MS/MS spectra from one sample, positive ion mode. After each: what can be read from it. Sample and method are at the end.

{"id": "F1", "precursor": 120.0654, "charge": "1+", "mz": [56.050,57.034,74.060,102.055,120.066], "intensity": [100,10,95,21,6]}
Ion C4H10NO3+, likely [M+H]+ of C4H9NO3; structure open. Class: Carboxylic acids and derivatives. Observed at 678 s. CE 53.
Fragment ions: 56.050 = C3H6N+ loss of CH2O2 + H2O; 57.034 = C3H5O+ loss of CH5NO2; 74.060 = C3H8NO+ loss of CH2O2; 102.055 = C4H8NO2+ loss of H2O; 120.066 = C4H10NO3+ precursor
Ranked candidates for C4H9NO3 [M+H]+: threonine, CC(O)C(N)C(=O)O: 16%; none of these: 84%

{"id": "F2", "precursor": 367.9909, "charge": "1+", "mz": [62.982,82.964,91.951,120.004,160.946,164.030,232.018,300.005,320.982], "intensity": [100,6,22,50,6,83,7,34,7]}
Unknown. Observed at 681 s. CE 53.

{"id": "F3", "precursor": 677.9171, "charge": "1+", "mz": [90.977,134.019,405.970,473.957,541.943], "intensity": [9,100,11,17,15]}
No confident match or formula. Observed at 681 s. CE 53.

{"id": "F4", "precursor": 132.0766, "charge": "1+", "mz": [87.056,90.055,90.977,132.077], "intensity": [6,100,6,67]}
C4H9N3O2, seen as [M+H]+. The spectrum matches Creatine, NC(=N)N(C)CC(=O)O (MSI level 2). Class: Organic acids and derivatives > Carboxylic acids and derivatives. Observed at 681 s. CE 53.
Fragment ions: 87.056 = C3H7N2O+ loss of CH3NO; 90.055 = C3H8NO2+ loss of CH2N2; 132.077 = C4H10N3O2+ precursor

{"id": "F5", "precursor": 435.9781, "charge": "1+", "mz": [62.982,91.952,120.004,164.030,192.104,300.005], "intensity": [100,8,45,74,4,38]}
Unassigned. Observed at 682 s. CE 53.

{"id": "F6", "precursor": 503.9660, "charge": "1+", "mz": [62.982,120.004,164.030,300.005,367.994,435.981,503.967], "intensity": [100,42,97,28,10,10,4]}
Not annotated. Observed at 682 s. CE 53.

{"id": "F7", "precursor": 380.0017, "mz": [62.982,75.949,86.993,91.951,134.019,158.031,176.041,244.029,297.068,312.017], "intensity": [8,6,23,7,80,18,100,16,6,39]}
No annotation. Observed at 685 s. CE 53.

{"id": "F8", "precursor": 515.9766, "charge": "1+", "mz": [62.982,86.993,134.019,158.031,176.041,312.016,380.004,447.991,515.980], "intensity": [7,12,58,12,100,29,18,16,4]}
No confident match or formula. Observed at 685 s. CE 53.

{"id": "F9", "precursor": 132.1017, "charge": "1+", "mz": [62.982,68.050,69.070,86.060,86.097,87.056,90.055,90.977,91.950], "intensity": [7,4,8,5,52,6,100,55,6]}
Ion C6H14NO2+, likely [M+H]+ of C6H13NO2; structure open. Class: Carboxylic acids and derivatives. Observed at 695 s. CE 53.
Fragment ions: 68.050 = C4H6N+ loss of C2H8O2; 69.070 = C5H9+ loss of CH5NO2; 86.060 = C4H8NO+ loss of C2H6O; 86.097 = C5H12N+ loss of CH2O2; 90.055 = C3H8NO2+ loss of C3H6
Ranked candidates for C6H13NO2 [M+H]+: 2-(propan-2-ylamino)propanoic acid, CC(C)NC(C)C(=O)O: 5%; Leucine, CC(C)CC(N)C(=O)O: 5%; none of these: 90%

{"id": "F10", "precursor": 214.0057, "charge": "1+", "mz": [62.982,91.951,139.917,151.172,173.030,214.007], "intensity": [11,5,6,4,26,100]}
No annotation. Observed at 701 s. CE 53.

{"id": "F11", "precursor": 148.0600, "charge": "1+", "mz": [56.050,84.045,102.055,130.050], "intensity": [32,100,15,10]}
glutamic acid, NC(CCC(=O)O)C(=O)O; C5H9NO4, [M+H]+. No standard was run. Class: Carboxylic acids and derivatives. Observed at 701 s. CE 53.
Fragment ions: 56.050 = C3H6N+ loss of C2H4O4; 84.045 = C4H6NO+ loss of CH2O2 + H2O; 102.055 = C4H8NO2+ loss of CH2O2; 130.050 = C5H8NO3+ loss of H2O
Ranked candidates for C5H9NO4 [M+H]+: glutamic acid, NC(CCC(=O)O)C(=O)O: 92%; none of these: 8%

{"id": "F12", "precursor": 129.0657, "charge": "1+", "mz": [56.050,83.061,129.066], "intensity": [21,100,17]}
Composition C5H9N2O2+; not identified further. Class: Carboxylic acids and derivatives. Observed at 704 s. CE 53.
Fragment ions: 56.050 = C3H6N+ loss of C2H3NO2; 83.061 = C4H7N2+ loss of CH2O2; 129.066 = C5H9N2O2+ precursor
Ranked candidates: Glutamine, NC(=O)CCC(N)C(=O)O as [M+H-H2O]+: 30%; 2-Amino-4-cyanobutanoic acid, N#CCCC(N)C(=O)O as [M+H]+: 17%; 5-amino-3,4-dihydro-2H-pyrrole-2-carboxylic acid, NC1=NC(C(=O)O)CC1 as [M+H]+: 6%; none of these: 47%

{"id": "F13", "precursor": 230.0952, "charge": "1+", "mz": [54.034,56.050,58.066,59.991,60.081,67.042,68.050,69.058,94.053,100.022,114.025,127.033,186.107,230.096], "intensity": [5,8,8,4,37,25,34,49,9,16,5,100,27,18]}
Putatively Ergothioneine (C9H16N3O2S, [M]+): C[N+](C)(C)C(Cc1c[nH]c(=S)[nH]1)C(=O)O. Compound class: Organic acids and derivatives / Carboxylic acids and derivatives. Observed at 714 s. CE 53.
Fragment ions: 56.050 = C3H6N+; 58.066 = C3H8N+; 59.991 = CH2NS+; 60.081 = C3H10N+ protonated trimethylamine; 68.050 = C4H6N+; 100.022 = C4H6NS+; 127.033 = C5H7N2S+; 186.107 = C8H16N3S+ loss of CO2; 230.096 = C9H16N3O2S+ precursor

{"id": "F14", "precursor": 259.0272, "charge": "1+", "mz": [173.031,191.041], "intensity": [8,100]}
Unknown. Observed at 717 s. CE 53.

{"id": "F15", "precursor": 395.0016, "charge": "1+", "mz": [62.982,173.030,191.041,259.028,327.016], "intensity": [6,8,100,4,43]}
Not annotated. Observed at 717 s. CE 53.

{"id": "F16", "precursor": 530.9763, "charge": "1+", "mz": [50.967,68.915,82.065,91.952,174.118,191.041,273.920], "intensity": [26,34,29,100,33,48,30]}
No confident match or formula. Observed at 720 s. CE 53.

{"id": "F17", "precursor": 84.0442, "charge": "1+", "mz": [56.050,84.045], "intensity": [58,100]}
Composition C4H6NO+; not identified further. May be an in-source fragment. Observed at 721 s. CE 53.
Fragment ions: 56.050 = C3H6N+ loss of CO; 84.045 = C4H6NO+ precursor

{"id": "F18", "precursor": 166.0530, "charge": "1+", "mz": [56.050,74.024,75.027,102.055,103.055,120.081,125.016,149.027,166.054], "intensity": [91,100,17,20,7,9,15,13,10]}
[M+H]+, C5H11NO3S, C[S+]([O-])CCC(N)C(=O)O, Methionine sulfoxide [level 2]. Belongs to Organic acids and derivatives / Carboxylic acids and derivatives. Observed at 723 s. CE 53.
Fragment ions: 56.050 = C3H6N+; 74.024 = C2H4NO2+ loss of C3H8OS; 102.055 = C4H8NO2+ from *CCC(N)C(=O)O; 149.027 = C5H9O3S+ loss of NH3; 166.054 = C5H12NO3S+ precursor

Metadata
Source: Rattus norvegicus
Acquired on: Thermo Q Exactive Orbitrap
Study design: Untargeted serum metabolomics of rats tested the effect of chronic social isolation, a depression model, and of chronic fluoxetine treatment. Group-housed control and isolated rats received fluoxetine or saline vehicle for 3 weeks.
Time: 3 weeks treatment
Material: serum
Health: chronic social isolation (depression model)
Treatment: vehicle (saline)
Sample metadata: group: Chronic social isolation
Data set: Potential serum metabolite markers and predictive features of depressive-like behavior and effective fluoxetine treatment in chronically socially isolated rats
